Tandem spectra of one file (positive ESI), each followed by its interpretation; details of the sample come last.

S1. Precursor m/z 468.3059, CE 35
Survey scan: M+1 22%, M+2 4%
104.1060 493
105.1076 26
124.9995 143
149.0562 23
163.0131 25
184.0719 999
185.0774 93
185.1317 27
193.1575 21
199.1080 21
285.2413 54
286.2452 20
Level 3: LPC 14:0 | C22H46NO7P | [M+H]+. Branching and the place of the chain on the backbone are not determined. Eluted at 8.0 min.
Assigned peaks: 285.2413: C17H33O3+ loss of C5H14NO4P; 184.0719: C5H15NO4P+; 124.9995: C2H6O4P+; 104.1060: C5H14NO+

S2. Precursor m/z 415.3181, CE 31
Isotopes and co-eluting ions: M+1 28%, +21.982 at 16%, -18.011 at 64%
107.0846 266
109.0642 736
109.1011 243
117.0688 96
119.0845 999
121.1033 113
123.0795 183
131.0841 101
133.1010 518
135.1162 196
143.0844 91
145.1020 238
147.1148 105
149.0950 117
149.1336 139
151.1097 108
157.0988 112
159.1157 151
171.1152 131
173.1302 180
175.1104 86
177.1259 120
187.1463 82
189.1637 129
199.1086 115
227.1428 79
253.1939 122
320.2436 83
C27H43O3+; most likely C27H42O3 as [M+H]+. No structure assigned. Estimated probability 0.91. Eluted at 8.0 min.
Assigned peaks: 253.1939: C19H25+ loss of C8H18O3; 227.1428: C16H19O+ loss of C11H24O2; 187.1463: C14H19+; 177.1259: C12H17O+; 175.1104: C12H15O+; 171.1152: C13H15+; 159.1157: C12H15+; 149.0950: C10H13O+; 143.0844: C11H11+; 135.1162: C10H15+; 133.1010: C10H13+; 131.0841: C10H11+; 123.0795: C8H11O+; 119.0845: C9H11+; 117.0688: C9H9+; 109.1011: C8H13+; 109.0642: C7H9O+; 107.0846: C8H11+

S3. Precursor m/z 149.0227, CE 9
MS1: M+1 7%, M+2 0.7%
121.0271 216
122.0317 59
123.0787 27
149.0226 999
The ion is C8H5O3+. Estimated probability 0.94. Eluted at 8.1 min.
Assigned peaks: 149.0226: C8H5O3+ precursor; 121.0271: C7H5O2+ loss of CO

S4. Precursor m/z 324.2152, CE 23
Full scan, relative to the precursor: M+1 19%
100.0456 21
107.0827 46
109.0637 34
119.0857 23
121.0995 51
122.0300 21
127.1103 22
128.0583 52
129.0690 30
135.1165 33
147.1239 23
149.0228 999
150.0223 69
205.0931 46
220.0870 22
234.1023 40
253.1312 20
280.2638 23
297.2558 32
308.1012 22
The ion is C18H30NO4+. Estimated probability 0.95. Eluted at 8.1 min.
Assigned peaks: 149.0228: C8H5O3+ loss of C10H25NO; 121.0995: C9H13+

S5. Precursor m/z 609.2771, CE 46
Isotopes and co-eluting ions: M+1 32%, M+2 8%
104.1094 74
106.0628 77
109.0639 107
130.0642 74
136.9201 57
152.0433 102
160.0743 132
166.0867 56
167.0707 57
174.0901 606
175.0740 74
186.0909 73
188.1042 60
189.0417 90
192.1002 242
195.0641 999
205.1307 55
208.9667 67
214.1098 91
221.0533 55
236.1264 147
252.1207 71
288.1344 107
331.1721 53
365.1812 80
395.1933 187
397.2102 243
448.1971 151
Formula C33H40N2O9, ion [M+H]+. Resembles Reserpine (COC(=O)C1C2CC3c4[nH]c5cc(OC)ccc5c4CCN3CC2CC(OC(=O)c2cc(OC)c(OC)c(OC)c2)C1OC) but not peak for peak; possibly an isomer. Eluted at 8.1 min.
Assigned peaks: 448.1971: C26H28N2O5+•; 397.2102: C23H29N2O4+; 395.1933: C23H27N2O4+; 288.1344: C17H20O4+•; 252.1207: C13H18NO4+; 236.1264: C13H18NO3+; 195.0641: C10H11O4+; 192.1002: C11H14NO2+; 186.0909: C12H12NO+; 174.0901: C11H12NO+; 160.0743: C10H10NO+

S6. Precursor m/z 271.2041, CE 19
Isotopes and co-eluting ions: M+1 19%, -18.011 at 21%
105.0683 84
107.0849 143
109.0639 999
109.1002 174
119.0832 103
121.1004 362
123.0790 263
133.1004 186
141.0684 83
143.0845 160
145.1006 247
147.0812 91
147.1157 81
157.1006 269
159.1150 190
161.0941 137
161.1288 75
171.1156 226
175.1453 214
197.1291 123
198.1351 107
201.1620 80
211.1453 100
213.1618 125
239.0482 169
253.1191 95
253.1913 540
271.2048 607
The ion is C19H27O+. Estimated probability 1.00. Eluted at 8.1 min.
Ranked candidates for C19H26O [M+H]+: Androstadienoned, CC12C=CCC1C1CCC3=CC(=O)CCC3(C)C1CC2 0.08; CC12CCC(=O)C=C1CCC1C2CCC23CC2CCC13 0.05; CC1CC=C2C1CCC1C2CCC2=CC(=O)CCC21C 0.05; none of these 0.82
Assigned peaks: 271.2048: C19H27O+ precursor; 213.1618: C16H21+ loss of C3H6O; 201.1620: C15H21+ loss of C4H6O; 171.1156: C13H15+ loss of C6H12O; 159.1150: C12H15+ loss of C7H12O; 157.1006: C12H13+ loss of C7H14O; 147.1157: C11H15+ loss of C8H12O; 145.1006: C11H13+ loss of C8H14O; 143.0845: C11H11+ loss of C8H16O; 141.0684: C11H9+ loss of C8H18O; 133.1004: C10H13+ loss of C9H14O; 123.0790: C8H11O+ loss of C11H16; 121.1004: C9H13+ loss of C10H14O; 109.1002: C8H13+ loss of C11H14O; 109.0639: C7H9O+ loss of C12H18; 107.0849: C8H11+ loss of C11H16O; 105.0683: C8H9+ loss of C11H18O

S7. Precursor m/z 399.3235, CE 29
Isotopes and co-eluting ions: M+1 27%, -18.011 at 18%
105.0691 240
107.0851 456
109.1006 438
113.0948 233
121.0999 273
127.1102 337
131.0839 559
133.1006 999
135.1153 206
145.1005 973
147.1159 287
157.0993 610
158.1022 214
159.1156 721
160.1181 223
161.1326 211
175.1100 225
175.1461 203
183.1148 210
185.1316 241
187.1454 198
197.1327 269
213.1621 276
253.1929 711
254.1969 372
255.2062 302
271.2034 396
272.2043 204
The ion is C27H43O2+. Estimated probability 0.99. Eluted at 8.1 min.
Assigned peaks: 271.2034: C19H27O+ loss of C8H16O; 253.1929: C19H25+ loss of C8H18O2; 213.1621: C16H21+ loss of C11H22O2; 185.1316: C14H17+; 183.1148: C14H15+; 175.1461: C13H19+; 175.1100: C12H15O+; 159.1156: C12H15+; 157.0993: C12H13+; 147.1159: C11H15+; 145.1005: C11H13+; 135.1153: C10H15+; 133.1006: C10H13+; 131.0839: C10H11+; 127.1102: C8H15O+; 121.0999: C9H13+; 113.0948: C7H13O+; 109.1006: C8H13+; 107.0851: C8H11+; 105.0691: C8H9+

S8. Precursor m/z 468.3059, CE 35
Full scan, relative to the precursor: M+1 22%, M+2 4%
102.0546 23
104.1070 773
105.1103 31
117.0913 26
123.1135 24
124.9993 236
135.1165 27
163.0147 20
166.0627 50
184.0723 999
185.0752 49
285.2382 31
LPC 14:0, C22H46NO7P, [M+H]+; lysophosphatidylcholine by its class-specific fragments. The spectrum gives chain length, not branching or attachment site. Eluted at 8.2 min.
Assigned peaks: 184.0723: C5H15NO4P+; 166.0627: C5H13NO3P+; 124.9993: C2H6O4P+; 104.1070: C5H14NO+

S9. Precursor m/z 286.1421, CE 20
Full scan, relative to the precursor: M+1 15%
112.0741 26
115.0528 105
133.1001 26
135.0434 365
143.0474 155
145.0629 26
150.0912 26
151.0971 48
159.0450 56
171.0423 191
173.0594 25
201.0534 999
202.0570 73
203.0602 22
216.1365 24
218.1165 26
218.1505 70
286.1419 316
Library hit: Piperine; C17H19NO3; [M+H]+; O=C(C=CC=Cc1ccc2c(c1)OCO2)N1CCCCC1. Eluted at 8.2 min.
Assigned peaks: 286.1419: C17H20NO3+ precursor; 201.0534: C12H9O3+ (*C(=O)C=CC=Cc1ccc2c(c1)OCO2); 173.0594: C11H9O2+ (*C=CC=Cc1ccc2c(c1)OCO2); 171.0423: C11H7O2+ loss of C6H13NO; 150.0912: C9H12NO+ loss of C8H8O2; 143.0474: C10H7O+ loss of C7H13NO2; 135.0434: C8H7O2+ loss of C9H13NO; 115.0528: C9H7+ loss of C8H13NO3; 112.0741: C6H10NO+ (*C(=O)N1CCCCC1)

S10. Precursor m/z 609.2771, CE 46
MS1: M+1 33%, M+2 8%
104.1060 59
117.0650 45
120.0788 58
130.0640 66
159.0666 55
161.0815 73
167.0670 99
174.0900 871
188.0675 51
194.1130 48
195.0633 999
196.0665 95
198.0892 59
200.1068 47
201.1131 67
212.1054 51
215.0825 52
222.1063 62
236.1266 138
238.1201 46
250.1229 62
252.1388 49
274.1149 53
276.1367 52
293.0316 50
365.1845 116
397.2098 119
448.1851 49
[M+H]+ of C33H40N2O9. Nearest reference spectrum Reserpine, COC(=O)C1C2CC3c4[nH]c5cc(OC)ccc5c4CCN3CC2CC(OC(=O)c2cc(OC)c(OC)c(OC)c2)C1OC; the fit is partial, so an isomer is as likely. Eluted at 8.2 min.
Assigned peaks: 397.2098: C23H29N2O4+; 365.1845: C22H25N2O3+; 276.1367: C19H18NO+; 238.1201: C16H16NO+; 236.1266: C13H18NO3+; 212.1054: C14H14NO+; 200.1068: C13H14NO+; 195.0633: C10H11O4+; 174.0900: C11H12NO+

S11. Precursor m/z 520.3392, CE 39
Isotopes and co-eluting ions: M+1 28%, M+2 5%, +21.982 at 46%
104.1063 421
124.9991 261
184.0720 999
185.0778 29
LPC 18:2, C26H50NO7P, [M+H]+; lysophosphatidylcholine by its class-specific fragments. Double-bond position and branching are not determined. Eluted at 8.3 min.
Assigned peaks: 184.0720: C5H15NO4P+; 124.9991: C2H6O4P+; 104.1063: C5H14NO+

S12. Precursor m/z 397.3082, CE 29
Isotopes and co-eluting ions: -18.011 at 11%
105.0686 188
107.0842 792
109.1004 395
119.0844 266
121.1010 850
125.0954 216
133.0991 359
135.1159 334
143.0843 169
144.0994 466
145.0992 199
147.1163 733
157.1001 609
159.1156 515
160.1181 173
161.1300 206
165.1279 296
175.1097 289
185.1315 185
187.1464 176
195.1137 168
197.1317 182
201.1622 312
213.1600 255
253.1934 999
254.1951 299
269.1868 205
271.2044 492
The ion is C27H41O2+. Estimated probability 1.00. Eluted at 8.3 min.
Ranked candidates: diosgenin, CC1CCC2(OC1)OC1CC3C4CC=C5CC(O)CCC5(C)C4CCC3(C)C1C2C as [M+H-H2O]+ 0.30; C=C(C)CCC1=C(C)C2C(CC3C4CC=C5CC(O)CCC5(C)C4CCC32C)O1 as [M+H]+ 0.17; Pseudodiosgenin, CC1=C(CCC(C)CO)OC2CC3C4CC=C5CC(O)CCC5(C)C4CCC3(C)C12 as [M+H-H2O]+ 0.08; CC1CCC2(OC1)OC1CC3C4CC=C5CC=CCC5(C)C4CCC3(C)C1C2C as [M+H]+ (in silico) 0.03; none of these 0.42
Assigned peaks: 271.2044: C19H27O+ loss of C8H14O; 253.1934: C19H25+ loss of C8H16O2; 201.1622: C15H21+ loss of C12H20O2; 197.1317: C15H17+; 187.1464: C14H19+; 185.1315: C14H17+; 175.1097: C12H15O+; 159.1156: C12H15+; 157.1001: C12H13+; 147.1163: C11H15+; 143.0843: C11H11+; 135.1159: C10H15+; 125.0954: C8H13O+; 121.1010: C9H13+; 119.0844: C9H11+; 109.1004: C8H13+; 107.0842: C8H11+; 105.0686: C8H9+

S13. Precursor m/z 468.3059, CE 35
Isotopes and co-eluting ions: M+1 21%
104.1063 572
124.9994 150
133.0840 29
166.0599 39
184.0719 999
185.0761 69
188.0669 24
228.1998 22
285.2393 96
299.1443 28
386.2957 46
Level 3: LPC 14:0 | C22H46NO7P | [M+H]+. Eluted at 8.4 min.
Assigned peaks: 184.0719: C5H15NO4P+; 124.9994: C2H6O4P+; 104.1063: C5H14NO+

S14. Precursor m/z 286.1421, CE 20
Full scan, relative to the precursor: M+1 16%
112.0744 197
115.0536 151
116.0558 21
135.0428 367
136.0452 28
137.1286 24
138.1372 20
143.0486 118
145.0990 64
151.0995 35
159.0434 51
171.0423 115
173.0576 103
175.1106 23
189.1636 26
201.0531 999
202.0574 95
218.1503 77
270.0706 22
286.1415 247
Level 3: C17H19NO3 | [M+H]+ | Piperine or isomer | O=C(C=CC=Cc1ccc2c(c1)OCO2)N1CCCCC1. Eluted at 8.4 min.
Assigned peaks: 286.1415: C17H20NO3+ precursor; 201.0531: C12H9O3+ loss of C5H11N; 171.0423: C11H7O2+ loss of C6H13NO; 159.0434: C10H7O2+ loss of C7H13NO; 143.0486: C10H7O+ loss of C7H13NO2; 135.0428: C8H7O2+ loss of C9H13NO; 115.0536: C9H7+ loss of C8H13NO3; 112.0744: C6H10NO+ loss of C11H10O2

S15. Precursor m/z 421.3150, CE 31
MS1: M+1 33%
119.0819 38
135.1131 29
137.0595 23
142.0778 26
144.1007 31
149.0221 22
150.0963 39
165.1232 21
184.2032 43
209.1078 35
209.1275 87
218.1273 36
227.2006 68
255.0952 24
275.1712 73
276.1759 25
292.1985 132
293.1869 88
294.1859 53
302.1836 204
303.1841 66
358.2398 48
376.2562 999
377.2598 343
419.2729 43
No confident match or formula. Eluted at 8.4 min.

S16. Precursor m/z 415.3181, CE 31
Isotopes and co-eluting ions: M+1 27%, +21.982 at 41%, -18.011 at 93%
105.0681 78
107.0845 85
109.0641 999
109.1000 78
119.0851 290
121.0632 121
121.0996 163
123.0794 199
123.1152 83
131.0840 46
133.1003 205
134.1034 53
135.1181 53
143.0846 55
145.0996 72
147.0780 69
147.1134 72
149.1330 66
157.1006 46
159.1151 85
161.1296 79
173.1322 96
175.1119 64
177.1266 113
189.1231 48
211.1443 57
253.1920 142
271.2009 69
C27H43O3+; most likely C27H42O3 as [M+H]+. No structure assigned. Estimated probability 0.92. Eluted at 8.4 min.
Assigned peaks: 177.1266: C12H17O+; 173.1322: C13H17+; 159.1151: C12H15+; 157.1006: C12H13+; 145.0996: C11H13+; 143.0846: C11H11+; 133.1003: C10H13+; 131.0840: C10H11+; 123.1152: C9H15+; 123.0794: C8H11O+; 121.0996: C9H13+; 121.0632: C8H9O+; 119.0851: C9H11+; 109.1000: C8H13+; 109.0641: C7H9O+; 107.0845: C8H11+

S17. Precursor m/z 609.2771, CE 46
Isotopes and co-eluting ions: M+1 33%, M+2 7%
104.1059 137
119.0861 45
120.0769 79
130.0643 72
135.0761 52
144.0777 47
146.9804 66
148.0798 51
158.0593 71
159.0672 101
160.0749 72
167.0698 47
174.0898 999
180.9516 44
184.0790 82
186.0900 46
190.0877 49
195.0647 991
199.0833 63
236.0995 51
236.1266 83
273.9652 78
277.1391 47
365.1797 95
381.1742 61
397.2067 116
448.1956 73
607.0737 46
C33H40N2O9, [M+H]+: Reserpine or an isomer (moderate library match). COC(=O)C1C2CC3c4[nH]c5cc(OC)ccc5c4CCN3CC2CC(OC(=O)c2cc(OC)c(OC)c(OC)c2)C1OC. Eluted at 8.4 min.
Assigned peaks: 448.1956: C23H30NO8+ loss of C10H11NO; 236.1266: C13H18NO3+; 195.0647: C10H11O4+; 186.0900: C12H12NO+; 174.0898: C11H12NO+; 167.0698: C9H11O3+; 160.0749: C10H10NO+; 159.0672: C10H9NO+•

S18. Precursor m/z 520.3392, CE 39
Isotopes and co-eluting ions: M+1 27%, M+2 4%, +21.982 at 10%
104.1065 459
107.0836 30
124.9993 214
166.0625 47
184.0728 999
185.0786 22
Fragments are those of a lysophosphatidylcholine. Mass fits LPC 18:2, C26H50NO7P, as [M+H]+. Eluted at 8.5 min.
Assigned peaks: 184.0728: C5H15NO4P+; 166.0625: C5H13NO3P+; 124.9993: C2H6O4P+; 104.1065: C5H14NO+

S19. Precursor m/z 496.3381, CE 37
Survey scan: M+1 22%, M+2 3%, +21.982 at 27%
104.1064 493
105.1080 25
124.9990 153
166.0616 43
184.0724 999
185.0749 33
Level 3: LPC 16:0 | C24H50NO7P | [M+H]+. Branching and the place of the chain on the backbone are not determined. Eluted at 8.5 min.
Assigned peaks: 184.0724: C5H15NO4P+; 166.0616: C5H13NO3P+; 124.9990: C2H6O4P+; 104.1064: C5H14NO+

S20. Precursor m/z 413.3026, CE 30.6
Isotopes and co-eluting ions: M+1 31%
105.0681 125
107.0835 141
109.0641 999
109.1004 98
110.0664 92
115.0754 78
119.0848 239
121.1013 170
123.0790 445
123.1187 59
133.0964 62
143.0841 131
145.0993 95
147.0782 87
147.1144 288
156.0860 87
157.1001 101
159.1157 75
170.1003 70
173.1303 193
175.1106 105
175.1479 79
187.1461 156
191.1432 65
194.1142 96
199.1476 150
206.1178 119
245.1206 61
C27H41O3+; most likely C27H40O3 as [M+H]+. No structure assigned. Estimated probability 0.90. Eluted at 8.5 min.
Ranked candidates for C27H40O3 [M+H]+: spirost-4-en-3-one, CC1CCC2(OC1)OC1CC3C4CCC5=CC(=O)CCC5(C)C4CCC3(C)C1C2C 0.31; CC(CCCC(C)C1C=CC2C3CCC4=CC(=O)CCC4(C)C3CCC12C)C(=O)O 0.04; CC1CCC(C(C)C2CCC3C4CCC5=CC(=O)CCC5(C)C4CCC23C)OC1=O 0.04; none of these 0.61
Assigned peaks: 199.1476: C15H19+; 187.1461: C14H19+; 175.1479: C13H19+; 175.1106: C12H15O+; 159.1157: C12H15+; 157.1001: C12H13+; 143.0841: C11H11+; 123.0790: C8H11O+; 121.1013: C9H13+; 119.0848: C9H11+; 115.0754: C6H11O2+; 109.1004: C8H13+; 109.0641: C7H9O+

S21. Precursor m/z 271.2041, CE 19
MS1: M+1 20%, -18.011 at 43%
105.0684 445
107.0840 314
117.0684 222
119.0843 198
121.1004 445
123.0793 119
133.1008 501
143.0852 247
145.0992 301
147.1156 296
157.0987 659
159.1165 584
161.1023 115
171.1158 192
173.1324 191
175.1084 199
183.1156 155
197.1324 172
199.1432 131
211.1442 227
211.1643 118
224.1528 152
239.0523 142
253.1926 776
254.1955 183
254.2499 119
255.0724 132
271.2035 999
The ion is C19H27O+. Estimated probability 1.00. Eluted at 8.5 min.
Ranked candidates: CC12C=CC=C1C1CC=C3CC(O)CCC3(C)C1CC2 as [M+H]+ 0.07; CC12CCC(O)CC1=CCC1C2CCC23CC2=CCC13 as [M+H]+ 0.07; Dehydroepiandrosterone, CC12CCC3C(CC=C4CC(O)CCC43C)C1CCC2=O as [M+H-H2O]+ 0.04; none of these 0.82
Assigned peaks: 271.2035: C19H27O+ precursor; 253.1926: C19H25+ loss of H2O; 183.1156: C14H15+ loss of C5H12O; 173.1324: C13H17+ loss of C6H10O; 171.1158: C13H15+ loss of C6H12O; 159.1165: C12H15+ loss of C7H12O; 147.1156: C11H15+ loss of C8H12O; 143.0852: C11H11+ loss of C8H16O; 133.1008: C10H13+ loss of C9H14O; 123.0793: C8H11O+ loss of C11H16; 121.1004: C9H13+ loss of C10H14O; 119.0843: C9H11+ loss of C10H16O; 117.0684: C9H9+ loss of C10H18O; 107.0840: C8H11+ loss of C11H16O; 105.0684: C8H9+ loss of C11H18O

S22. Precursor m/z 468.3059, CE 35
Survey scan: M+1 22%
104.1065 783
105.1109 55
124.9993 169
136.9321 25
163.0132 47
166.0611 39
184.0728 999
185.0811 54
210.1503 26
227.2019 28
Lipid: LPC 14:0 (C22H46NO7P, [M+H]+). Branching and the place of the chain on the backbone are not determined. Eluted at 8.5 min.
Assigned peaks: 184.0728: C5H15NO4P+; 124.9993: C2H6O4P+; 104.1065: C5H14NO+

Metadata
Species: Homo sapiens
MS platform: Agilent 6550 QTOF
Method: RPLC positive mode
Material: follicular fluid
Clinical group: unexplained infertility
Sample metadata: sample source: Follicular fluid; fertility status: UI
Data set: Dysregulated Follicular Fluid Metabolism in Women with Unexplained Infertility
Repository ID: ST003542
